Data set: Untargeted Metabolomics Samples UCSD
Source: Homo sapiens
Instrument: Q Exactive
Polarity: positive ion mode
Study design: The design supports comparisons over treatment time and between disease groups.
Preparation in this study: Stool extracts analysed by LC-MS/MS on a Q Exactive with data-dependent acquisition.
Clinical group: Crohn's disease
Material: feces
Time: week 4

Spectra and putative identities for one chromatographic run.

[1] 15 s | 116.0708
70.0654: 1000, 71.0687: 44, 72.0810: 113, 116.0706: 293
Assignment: The ion is C5H10NO2+. Likely class: Carboxylic acids and derivatives. Possibly formed in the source.
Assigned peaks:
- 70.0654 C4H8N+
- 72.0810 C4H10N+
- 116.0706 C5H10NO2+ precursor

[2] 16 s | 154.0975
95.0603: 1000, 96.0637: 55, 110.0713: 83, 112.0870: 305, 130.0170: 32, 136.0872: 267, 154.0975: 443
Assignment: The ion is C7H12N3O+.
Assigned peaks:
- 95.0603 C5H7N2+
- 110.0713 C5H8N3+
- 112.0870 C5H10N3+
- 136.0872 C7H10N3+
- 154.0975 C7H12N3O+ precursor

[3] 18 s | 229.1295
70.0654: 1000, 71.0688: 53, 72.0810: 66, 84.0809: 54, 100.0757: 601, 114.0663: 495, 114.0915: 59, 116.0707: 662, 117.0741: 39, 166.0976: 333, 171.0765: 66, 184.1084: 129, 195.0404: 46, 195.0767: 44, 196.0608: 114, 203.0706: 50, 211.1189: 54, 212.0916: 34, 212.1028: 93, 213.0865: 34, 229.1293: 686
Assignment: C9H16N4O3, [M+H]+: N(delta)-(5-Methyl-4-oxo-2-imidazolin-2-yl)ornithine or an isomer (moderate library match). CC1N=C(NCCCC(N)C(=O)O)NC1=O Alternative with the same formula: Cc1[nH]c(NCCCC(N)C(=O)O)nc1O. Belongs to Organic acids and derivatives > Carboxylic acids and derivatives.
Assigned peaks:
- 70.0654 C4H8N+
- 114.0663 C4H8N3O+
- 116.0707 C5H10NO2+
- 166.0976 C8H12N3O+
- 184.1084 C8H14N3O2+
- 211.1189 C9H15N4O2+
- 212.1028 C9H14N3O3+
- 229.1293 C9H17N4O3+ precursor

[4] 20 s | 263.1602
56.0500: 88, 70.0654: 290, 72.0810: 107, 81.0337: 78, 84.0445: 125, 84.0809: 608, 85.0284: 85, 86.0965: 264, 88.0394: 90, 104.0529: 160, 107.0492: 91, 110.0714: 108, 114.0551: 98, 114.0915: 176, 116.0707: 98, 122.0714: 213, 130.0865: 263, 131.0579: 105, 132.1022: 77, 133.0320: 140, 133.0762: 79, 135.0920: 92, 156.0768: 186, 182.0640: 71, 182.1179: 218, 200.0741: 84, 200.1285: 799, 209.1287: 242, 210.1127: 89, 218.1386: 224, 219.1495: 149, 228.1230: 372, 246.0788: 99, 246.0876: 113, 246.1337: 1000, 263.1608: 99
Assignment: The ion is C11H23N2O5+. Likely class: Carboxylic acids and derivatives.
Assigned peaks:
- 56.0500 C3H6N+
- 70.0654 C4H8N+
- 72.0810 C4H10N+
- 81.0337 C5H5O+
- 84.0445 C4H6NO+
- 84.0809 C5H10N+
- 85.0284 C4H5O2+
- 86.0965 C5H12N+
- 88.0394 C3H6NO2+
- 107.0492 C7H7O+
- 114.0551 C5H8NO2+
- 114.0915 C6H12NO+
- 116.0707 C5H10NO2+
- 130.0865 C6H12NO2+
- 132.1022 C6H14NO2+
- 133.0762 C8H9N2+
- 135.0920 C8H11N2+
- 182.1179 C10H16NO2+
- 200.1285 C10H18NO3+
- 209.1287 C11H17N2O2+
- 210.1127 C11H16NO3+
- 218.1386 C10H20NO4+
- 228.1230 C11H18NO4+
- 246.1337 C11H20NO5+
- 263.1608 C11H23N2O5+ precursor

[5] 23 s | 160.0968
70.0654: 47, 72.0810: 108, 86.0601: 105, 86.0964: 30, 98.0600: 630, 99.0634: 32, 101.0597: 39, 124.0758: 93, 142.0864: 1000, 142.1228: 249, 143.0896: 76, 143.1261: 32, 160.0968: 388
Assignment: The ion is C7H14NO3+. Likely class: Pyrrolidines.
Assigned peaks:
- 70.0654 C4H8N+
- 72.0810 C4H10N+
- 86.0601 C4H8NO+
- 98.0600 C5H8NO+
- 124.0758 C7H10NO+
- 142.0864 C7H12NO2+
- 160.0968 C7H14NO3+ precursor

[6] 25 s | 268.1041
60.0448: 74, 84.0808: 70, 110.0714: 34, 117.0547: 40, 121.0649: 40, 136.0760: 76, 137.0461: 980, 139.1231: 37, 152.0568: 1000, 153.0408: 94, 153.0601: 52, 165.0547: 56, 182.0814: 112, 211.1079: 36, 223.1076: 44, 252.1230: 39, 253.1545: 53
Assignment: Likely formula C10H13N5O4 ([M+H]+, ion C10H14N5O4+). Likely class: Purine nucleosides.
Assigned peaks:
- 60.0448 C2H6NO+
- 84.0808 C5H10N+
- 117.0547 C5H9O3+
- 136.0760 C8H10NO+
- 137.0461 C5H5N4O+
- 152.0568 C5H6N5O+
- 153.0408 C5H5N4O2+
Chance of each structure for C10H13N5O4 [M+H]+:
- 22% 2'-Deoxyguanosine, N=c1nc(O)c2ncn(C3CC(O)C(CO)O3)c2[nH]1
- 6% O=c1[nH]c(NC2CC(O)C(CO)O2)nc2nc[nH]c12
- 72% not listed

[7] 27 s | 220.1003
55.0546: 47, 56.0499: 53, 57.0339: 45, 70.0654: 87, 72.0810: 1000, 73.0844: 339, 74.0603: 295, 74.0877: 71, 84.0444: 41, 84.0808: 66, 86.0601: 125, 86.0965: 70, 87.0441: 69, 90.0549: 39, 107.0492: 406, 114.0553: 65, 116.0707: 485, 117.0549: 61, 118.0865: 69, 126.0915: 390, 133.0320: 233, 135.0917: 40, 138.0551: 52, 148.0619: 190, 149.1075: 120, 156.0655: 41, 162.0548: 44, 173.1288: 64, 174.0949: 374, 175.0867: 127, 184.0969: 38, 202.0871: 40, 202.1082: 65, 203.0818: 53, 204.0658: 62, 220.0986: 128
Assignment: Likely formula C9H17NO3S ([M+H]+, ion C9H18NO3S+). Likely class: Carboxylic acids and derivatives.
Assigned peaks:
- 55.0546 C4H7+
- 56.0499 C3H6N+
- 57.0339 C3H5O+
- 70.0654 C4H8N+
- 72.0810 C4H10N+
- 74.0603 C3H8NO+
- 84.0444 C4H6NO+
- 84.0808 C5H10N+
- 86.0601 C4H8NO+
- 86.0965 C5H12N+
- 87.0441 C4H7O2+
- 107.0492 C7H7O+
- 114.0553 C5H8NO2+
- 116.0707 C5H10NO2+
- 117.0549 C5H9O3+
- 118.0865 C5H12NO2+
- 126.0915 C7H12NO+
- 133.0320 C5H9O2S+
- 138.0551 C7H8NO2+
- 156.0655 C7H10NO3+
- 174.0949 C8H16NOS+
- 220.0986 C9H18NO3S+ precursor

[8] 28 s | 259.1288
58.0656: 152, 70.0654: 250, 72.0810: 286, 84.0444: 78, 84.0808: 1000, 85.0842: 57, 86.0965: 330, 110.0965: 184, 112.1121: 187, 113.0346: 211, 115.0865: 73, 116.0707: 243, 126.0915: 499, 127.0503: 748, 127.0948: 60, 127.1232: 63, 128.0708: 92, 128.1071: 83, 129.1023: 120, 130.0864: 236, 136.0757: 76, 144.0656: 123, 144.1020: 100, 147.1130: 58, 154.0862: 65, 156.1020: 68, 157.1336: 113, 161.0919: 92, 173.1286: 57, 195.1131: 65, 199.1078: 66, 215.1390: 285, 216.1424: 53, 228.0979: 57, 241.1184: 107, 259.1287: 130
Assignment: Likely formula C11H18N2O5 ([M+H]+, ion C11H19N2O5+). Likely class: Carboxylic acids and derivatives.
Assigned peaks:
- 58.0656 C3H8N+
- 70.0654 C4H8N+
- 72.0810 C4H10N+
- 84.0444 C4H6NO+
- 84.0808 C5H10N+
- 86.0965 C5H12N+
- 110.0965 C7H12N+
- 112.1121 C7H14N+
- 113.0346 C4H5N2O2+
- 115.0865 C5H11N2O+
- 116.0707 C5H10NO2+
- 126.0915 C7H12NO+
- 127.0503 C5H7N2O2+
- 127.1232 C7H15N2+
- 128.0708 C6H10NO2+
- 128.1071 C7H14NO+
- 129.1023 C6H13N2O+
- 130.0864 C6H12NO2+
- 136.0757 C8H10NO+
- 144.0656 C6H10NO3+
- 144.1020 C7H14NO2+
- 147.1130 C6H15N2O2+
- 154.0862 C8H12NO2+
- 156.1020 C8H14NO2+
- 157.1336 C8H17N2O+
- 161.0919 C6H13N2O3+
- 173.1286 C8H17N2O2+
- 195.1131 C10H15N2O2+
- 199.1078 C9H15N2O3+
- 215.1390 C10H19N2O3+
- 241.1184 C11H17N2O4+
- 259.1287 C11H19N2O5+ precursor

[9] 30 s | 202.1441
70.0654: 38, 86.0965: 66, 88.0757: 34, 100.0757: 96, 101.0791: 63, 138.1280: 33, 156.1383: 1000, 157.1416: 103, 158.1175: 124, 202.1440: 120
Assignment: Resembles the [M+H]+ spectrum of a known compound (CCC(C)C(NCC(O)C(O)CO)C(=O)O, m/z 236.1492); the precursor differs by -H2O2. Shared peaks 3, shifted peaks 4. That gives C10H19NO3 ([M+H]+). The formula is firmer than the structure.
Assigned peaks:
- 70.0654 C4H8N+
- 86.0965 C5H12N+
- 138.1280 C9H16N+
- 156.1383 C9H18NO+
- 202.1440 C10H20NO3+ precursor

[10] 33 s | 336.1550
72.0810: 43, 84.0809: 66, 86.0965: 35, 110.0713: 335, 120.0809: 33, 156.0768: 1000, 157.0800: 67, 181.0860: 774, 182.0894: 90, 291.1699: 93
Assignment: Likely formula C16H21N3O5 ([M+H]+, ion C16H22N3O5+). Likely class: Carboxylic acids and derivatives.
Assigned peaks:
- 72.0810 C4H10N+
- 84.0809 C5H10N+
- 110.0713 C5H8N3+
- 156.0768 C6H10N3O2+
- 181.0860 C10H13O3+
Chance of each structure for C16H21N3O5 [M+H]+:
- 15% COc1cc(C(C)NC(Cc2cnc[nH]2)C(=O)O)cc(OC)c1O (in silico)
- 85% not listed

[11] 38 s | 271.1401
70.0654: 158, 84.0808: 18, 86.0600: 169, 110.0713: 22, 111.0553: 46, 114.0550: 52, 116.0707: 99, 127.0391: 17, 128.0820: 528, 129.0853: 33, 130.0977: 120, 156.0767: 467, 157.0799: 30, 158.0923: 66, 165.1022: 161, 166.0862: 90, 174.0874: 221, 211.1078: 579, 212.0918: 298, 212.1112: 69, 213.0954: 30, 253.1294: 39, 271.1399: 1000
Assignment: Likely formula C11H18N4O4 ([M+H]+, ion C11H19N4O4+). Likely class: Carboxylic acids and derivatives.
Assigned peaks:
- 70.0654 C4H8N+
- 86.0600 C4H8NO+
- 111.0553 C5H7N2O+
- 114.0550 C5H8NO2+
- 116.0707 C5H10NO2+
- 128.0820 C5H10N3O+
- 130.0977 C5H12N3O+
- 156.0767 C6H10N3O2+
- 158.0923 C6H12N3O2+
- 165.1022 C9H13N2O+
- 166.0862 C9H12NO2+
- 174.0874 C6H12N3O3+
- 211.1078 C10H15N2O3+
- 212.0918 C10H14NO4+
- 253.1294 C11H17N4O3+
- 271.1399 C11H19N4O4+ precursor
Chance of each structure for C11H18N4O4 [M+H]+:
- 19% N=C(N)NCCCC(=O)C(=O)N1CCCC1C(=O)O (in silico)
- 81% not listed

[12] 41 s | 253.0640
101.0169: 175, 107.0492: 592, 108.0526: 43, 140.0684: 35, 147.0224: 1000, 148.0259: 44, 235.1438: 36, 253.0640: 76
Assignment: Likely formula C11H12N2O3S ([M+H]+, ion C11H13N2O3S+). Likely class: Carboxylic acids and derivatives.
Assigned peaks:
- 101.0169 C3H5N2S+
- 107.0492 C7H7O+
- 147.0224 C4H7N2O2S+
- 253.0640 C11H13N2O3S+ precursor

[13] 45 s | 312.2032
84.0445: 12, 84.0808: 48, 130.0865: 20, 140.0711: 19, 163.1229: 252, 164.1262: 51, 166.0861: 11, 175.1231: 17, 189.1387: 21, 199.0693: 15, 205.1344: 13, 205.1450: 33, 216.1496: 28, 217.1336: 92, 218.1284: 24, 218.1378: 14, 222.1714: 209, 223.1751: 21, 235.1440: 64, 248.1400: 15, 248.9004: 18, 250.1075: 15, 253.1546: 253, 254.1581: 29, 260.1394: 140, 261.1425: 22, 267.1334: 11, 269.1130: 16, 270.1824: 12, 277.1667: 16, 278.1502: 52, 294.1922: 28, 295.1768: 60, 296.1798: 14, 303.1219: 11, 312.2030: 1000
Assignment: Level 4: C14H25N5O3 | [M+H]+.
Assigned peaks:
- 84.0445 C4H6NO+
- 84.0808 C5H10N+
- 130.0865 C6H12NO2+
- 140.0711 C7H10NO2+
- 163.1229 C10H15N2+
- 166.0861 C9H12NO2+
- 175.1231 C11H15N2+
- 189.1387 C12H17N2+
- 205.1344 C12H17N2O+
- 205.1450 C11H17N4+
- 216.1496 C13H18N3+
- 217.1336 C13H17N2O+
- 218.1284 C12H16N3O+
- 222.1714 C11H20N5+
- 235.1440 C13H19N2O2+
- 248.1400 C13H18N3O2+
- 253.1546 C13H21N2O3+
- 270.1824 C13H24N3O3+
- 277.1667 C14H21N4O2+
- 294.1922 C14H24N5O2+
- 295.1768 C14H23N4O3+
- 312.2030 C14H26N5O3+ precursor

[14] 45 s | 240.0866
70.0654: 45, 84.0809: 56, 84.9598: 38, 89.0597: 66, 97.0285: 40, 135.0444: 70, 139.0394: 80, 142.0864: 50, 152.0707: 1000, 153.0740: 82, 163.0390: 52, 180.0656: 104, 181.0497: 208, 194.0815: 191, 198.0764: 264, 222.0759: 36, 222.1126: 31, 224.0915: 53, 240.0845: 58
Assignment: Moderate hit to N-Acetyl-3-hydroxy-L-tyrosine, CC(=O)NC(Cc1ccc(O)c(O)c1)C(=O)O; C11H13NO5 as [M+H]+. The formula is firmer than the structure.
Assigned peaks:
- 70.0654 C4H8N+
- 84.0809 C5H10N+
- 135.0444 C8H7O2+
- 139.0394 C7H7O3+
- 152.0707 C8H10NO2+
- 163.0390 C9H7O3+
- 180.0656 C9H10NO3+
- 181.0497 C9H9O4+
- 194.0815 C10H12NO3+
- 198.0764 C9H12NO4+
- 222.0759 C11H12NO4+
- 240.0845 C11H14NO5+ precursor

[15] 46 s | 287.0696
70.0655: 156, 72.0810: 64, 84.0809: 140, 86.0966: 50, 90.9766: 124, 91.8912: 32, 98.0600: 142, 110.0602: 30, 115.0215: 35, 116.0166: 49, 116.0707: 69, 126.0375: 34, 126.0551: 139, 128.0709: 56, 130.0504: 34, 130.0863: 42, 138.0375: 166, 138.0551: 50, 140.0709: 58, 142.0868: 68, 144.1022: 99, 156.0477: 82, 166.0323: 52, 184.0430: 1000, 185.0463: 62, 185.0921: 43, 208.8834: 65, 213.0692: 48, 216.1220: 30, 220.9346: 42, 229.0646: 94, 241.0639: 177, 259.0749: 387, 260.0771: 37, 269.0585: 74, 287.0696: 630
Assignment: Likely formula C11H14N2O5S ([M+H]+, ion C11H15N2O5S+).
Assigned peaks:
- 70.0655 C4H8N+
- 72.0810 C4H10N+
- 84.0809 C5H10N+
- 86.0966 C5H12N+
- 98.0600 C5H8NO+
- 116.0166 C4H6NOS+
- 116.0707 C5H10NO2+
- 126.0551 C6H8NO2+
- 128.0709 C6H10NO2+
- 130.0863 C6H12NO2+
- 138.0375 C7H8NS+
- 138.0551 C7H8NO2+
- 140.0709 C7H10NO2+
- 142.0868 C7H12NO2+
- 156.0477 C7H10NOS+
- 166.0323 C8H8NOS+
- 184.0430 C8H10NO2S+
- 185.0921 C8H13N2O3+
- 213.0692 C9H13N2O2S+
- 229.0646 C9H13N2O3S+
- 241.0639 C10H13N2O3S+
- 259.0749 C10H15N2O4S+
- 269.0585 C11H13N2O4S+
- 287.0696 C11H15N2O5S+ precursor

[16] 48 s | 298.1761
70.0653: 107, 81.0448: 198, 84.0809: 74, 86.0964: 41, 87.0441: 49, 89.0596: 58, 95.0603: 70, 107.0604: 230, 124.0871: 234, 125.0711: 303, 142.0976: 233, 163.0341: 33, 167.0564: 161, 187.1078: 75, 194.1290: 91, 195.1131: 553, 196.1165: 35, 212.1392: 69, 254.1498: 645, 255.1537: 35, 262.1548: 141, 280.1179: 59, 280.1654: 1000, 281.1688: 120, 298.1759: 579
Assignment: Likely formula C14H23N3O4 ([M+H]+, ion C14H24N3O4+).
Assigned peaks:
- 70.0653 C4H8N+
- 81.0448 C4H5N2+
- 84.0809 C5H10N+
- 86.0964 C5H12N+
- 87.0441 C4H7O2+
- 95.0603 C5H7N2+
- 107.0604 C6H7N2+
- 124.0871 C6H10N3+
- 125.0711 C6H9N2O+
- 142.0976 C6H12N3O+
- 187.1078 C8H15N2O3+
- 194.1290 C10H16N3O+
- 195.1131 C10H15N2O2+
- 212.1392 C10H18N3O2+
- 254.1498 C12H20N3O3+
- 262.1548 C14H20N3O2+
- 280.1654 C14H22N3O3+
- 298.1759 C14H24N3O4+ precursor

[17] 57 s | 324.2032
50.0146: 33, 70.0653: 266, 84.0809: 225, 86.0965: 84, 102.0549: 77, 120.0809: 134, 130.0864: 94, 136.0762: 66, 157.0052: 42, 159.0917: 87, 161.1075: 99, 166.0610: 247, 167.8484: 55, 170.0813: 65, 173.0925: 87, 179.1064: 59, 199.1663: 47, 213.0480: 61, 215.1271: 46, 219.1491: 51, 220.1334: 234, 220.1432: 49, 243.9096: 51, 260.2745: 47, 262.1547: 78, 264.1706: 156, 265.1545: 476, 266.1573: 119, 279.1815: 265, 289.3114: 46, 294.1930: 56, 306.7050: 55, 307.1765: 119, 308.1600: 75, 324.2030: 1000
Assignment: Ion formula probably C15H26N5O3+.
Assigned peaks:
- 70.0653 C4H8N+
- 84.0809 C5H10N+
- 86.0965 C5H12N+
- 102.0549 C4H8NO2+
- 120.0809 C8H10N+
- 130.0864 C6H12NO2+
- 136.0762 C8H10NO+
- 159.0917 C10H11N2+
- 161.1075 C10H13N2+
- 166.0610 C7H8N3O2+
- 170.0813 C8H12NO3+
- 173.0925 C7H13N2O3+
- 179.1064 C11H15O2+
- 219.1491 C13H19N2O+
- 220.1334 C13H18NO2+
- 262.1547 C14H20N3O2+
- 264.1706 C14H22N3O2+
- 265.1545 C14H21N2O3+
- 279.1815 C14H23N4O2+
- 294.1930 C14H24N5O2+
- 307.1765 C15H23N4O3+
- 324.2030 C15H26N5O3+ precursor

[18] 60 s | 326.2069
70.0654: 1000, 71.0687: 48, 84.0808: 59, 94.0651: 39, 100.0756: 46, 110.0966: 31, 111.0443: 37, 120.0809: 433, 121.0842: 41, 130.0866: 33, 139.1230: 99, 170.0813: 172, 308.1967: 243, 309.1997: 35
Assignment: Likely formula C16H27N3O4 ([M+H]+, ion C16H28N3O4+).
Assigned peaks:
- 70.0654 C4H8N+
- 84.0808 C5H10N+
- 100.0756 C5H10NO+
- 120.0809 C8H10N+
- 139.1230 C8H15N2+
- 170.0813 C8H12NO3+
- 308.1967 C16H26N3O3+
Chance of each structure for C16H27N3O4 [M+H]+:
- 18% Ile-Pro-Pro, CCC(C)C(N)C(=O)N1CCCC1C(=O)N1CCCC1C(=O)O
- 11% Leu-Pro-Pro, CC(C)CC(N)C(=O)N1CCCC1C(=O)N1CCCC1C(=O)O
- 3% Pro-Ile-Pro, CCC(C)C(NC(=O)C1CCCN1)C(=O)N1CCCC1C(=O)O
- 68% not listed
